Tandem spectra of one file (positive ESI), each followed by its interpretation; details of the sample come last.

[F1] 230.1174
[131.0880,5],[135.0791,5],[143.0722,4],[145.0618,5],[154.0625,7],
[155.0747,4],[168.0797,8] [C12H10N+ (C2H6O2 lost)],[169.0871,18],[170.0964,62] [C12H12N+ (C2H4O2 lost)],[171.1036,63] [C12H13N+•],
[172.1022,6],[175.0606,6],[186.0916,8] [C12H12NO+ (C2H4O lost)],[187.0964,7],[197.0400,5],
[197.0824,26] [C13H11NO+•],[198.0904,19] [C13H12NO+ (CH4O lost)],[200.0712,5] [C12H10NO2+ (C2H6 lost)],[215.0944,79] [C13H13NO2+•],[215.1382,7],
[230.1172,100] [C14H16NO2+ (precursor)]
Result: Likely formula C14H15NO2 ([M+H]+, ion C14H16NO2+). Observed at 3.3 min.

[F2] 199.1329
[91.0531,2],[95.0483,1],[107.0870,5],[108.0843,2],[109.0624,2],
[111.0439,47] [C6H7O2+ (C5H12O lost)],[112.0468,5],[125.0577,5],[125.0957,4] [C8H13O+ (C3H6O2 lost)],[126.0970,3],
[135.0816,3],[153.0908,100] [C9H13O2+ (C2H6O lost)],[154.0937,16],[181.1225,5] [C11H17O2+ (H2O lost)],[199.1315,4] [C11H19O3+ (precursor)]
Result: Likely formula C11H18O3 ([M+H]+, ion C11H19O3+). Observed at 3.6 min.

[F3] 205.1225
[91.0541,27] [C7H7+],[103.0530,17],[105.0709,7] [C8H9+],[115.0546,37] [C9H7+ (C4H10O2 lost)],[116.0611,77] [C9H8+•],
[117.0689,7] [C9H9+ (C4H8O2 lost)],[128.0600,11],[129.0690,25] [C10H9+ (C3H8O2 lost)],[130.0738,11],[131.0853,57] [C10H11+ (C3H6O2 lost)],
[132.0914,14],[133.0648,8] [C9H9O+ (C4H8O lost)],[141.0686,13],[144.0567,5],[151.0701,4],
[157.0426,5],[159.0799,100] [C11H11O+ (C2H6O lost)],[160.0835,15],[161.0954,32] [C11H13O+ (C2H4O lost)],[162.1004,4],
[166.0421,5],[177.0885,17],[205.1214,34] [C13H17O2+ (precursor)]
Result: The ion is C13H17O2+. Observed at 4.4 min.

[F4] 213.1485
[91.0557,3],[93.0675,3],[95.0490,2],[95.0837,3],[97.0288,4] [C5H5O2+],
[97.0626,5],[105.0689,1],[111.0433,24] [C6H7O2+],[113.0620,4],[116.0623,1],
[119.0876,2],[121.0637,16],[121.1015,11] [C9H13+ (C3H8O3 lost)],[124.0497,2],[125.0582,4],
[129.0683,3],[131.0851,13] [C10H11+ (C2H10O3 lost)],[132.0885,5],[139.1119,7] [C9H15O+ (C3H6O2 lost)],[149.0963,35] [C10H13O+ (C2H8O2 lost)],
[150.1002,2],[167.1068,100] [C10H15O2+ (C2H6O lost)],[168.1096,19],[168.9688,1],[171.0707,2],
[185.1159,2],[195.1378,16] [C12H19O2+ (H2O lost)],[195.1631,1],[196.1401,1],[213.1478,4] [C12H21O3+ (precursor)]
Result: The ion is C12H21O3+. Observed at 4.5 min.

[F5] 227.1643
[93.0695,2],[95.0830,3],[97.0663,4],[105.0693,3],[107.0856,6] [C8H11+],
[109.0657,3],[109.1017,3],[111.0443,30] [C6H7O2+],[111.0824,5],[112.0468,4],
[113.0583,3],[117.0684,3],[119.0879,3],[121.0594,4],[123.0808,3],
[125.0599,26] [C7H9O2+],[126.0628,4],[128.0620,4],[135.0801,15],[135.1171,15] [C10H15+ (C3H8O3 lost)],
[136.0844,3],[136.1195,3],[137.0600,3],[138.0674,5],[139.0768,5],
[145.1011,13] [C11H13+ (C2H10O3 lost)],[146.1044,4],[151.0374,6],[153.1272,10] [C10H17O+ (C3H6O2 lost)],[163.1122,28] [C11H15O+ (C2H8O2 lost)],
[164.1150,8],[181.1229,100] [C11H17O2+ (C2H6O lost)],[182.1258,22],[183.1286,3],[209.1532,5] [C13H21O2+ (H2O lost)],
[227.1618,8] [C13H23O3+ (precursor)]
Result: Likely formula C13H22O3 ([M+H]+, ion C13H23O3+). Observed at 4.8 min.

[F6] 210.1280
[150.0666,3],[179.0734,6],[180.0827,5],[192.0825,4],[193.0875,13],
[194.0967,100] [C14H12N+ (CH4 lost)],[195.1024,19],[210.1281,45] [C15H16N+ (precursor)]
Result: Likely formula C15H15N ([M+H]+, ion C15H16N+). Observed at 5.2 min.
Structure candidates for C15H15N [M+H]+, most likely first: 0.23 9,9-dimethyl-10H-acridine, CC1(C)c2ccccc2Nc2ccccc21 | 0.05 1,1,2-Trimethyl-1H-benzo[e]indole, CC1=Nc2ccc3ccccc3c2C1(C)C | 0.72 none of these

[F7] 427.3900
[95.0825,7],[172.0945,4],[324.3258,100] [C21H42NO+],[325.3275,25],[427.3937,17] [C25H51N2O3+ (precursor)]
Result: The ion is C25H51N2O3+. Observed at 6.4 min.
Structure candidates for C25H50N2O3 [M+H]+, most likely first: 0.48 carboxymethyl-dimethyl-[3-(octadecanoylamino)propyl]azanium, CCCCCCCCCCCCCCCCCC(=O)NCCC[N+](C)(C)CC(=O)[O-] | 0.04 CC(C)CCCCCCCCCCCCCCC(=O)NCCC[N+](C)(C)CC(=O)[O-] | 0.03 CCCCCCCCCC(CCCCCCC)C([O-])=NCCC[N+](C)(C)CC(=O)O | 0.45 none of these

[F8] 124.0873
[107.0608,8] [C6H7N2+ (NH3 lost)],[108.0690,5] [C6H8N2+•],[124.0863,100] [C6H10N3+ (precursor)]
Result: Likely formula C6H9N3 ([M+H]+, ion C6H10N3+). Observed at 11.3 min.
Structure candidates for C6H9N3 [M+H]+, most likely first: 0.12 benzene-1,2,4-triamine, Nc1ccc(N)c(N)c1 | 0.11 benzene-1,3,5-triamine, Nc1cc(N)cc(N)c1 | 0.03 benzene-1,2,3-triamine, Nc1cccc(N)c1N | 0.74 none of these

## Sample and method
Organism: Cyanobacteria
Mass spectrometer: maXis
Study: Cyanobacteria Plate 32 33 34
Tags: cyanobacterial extracts
Accession: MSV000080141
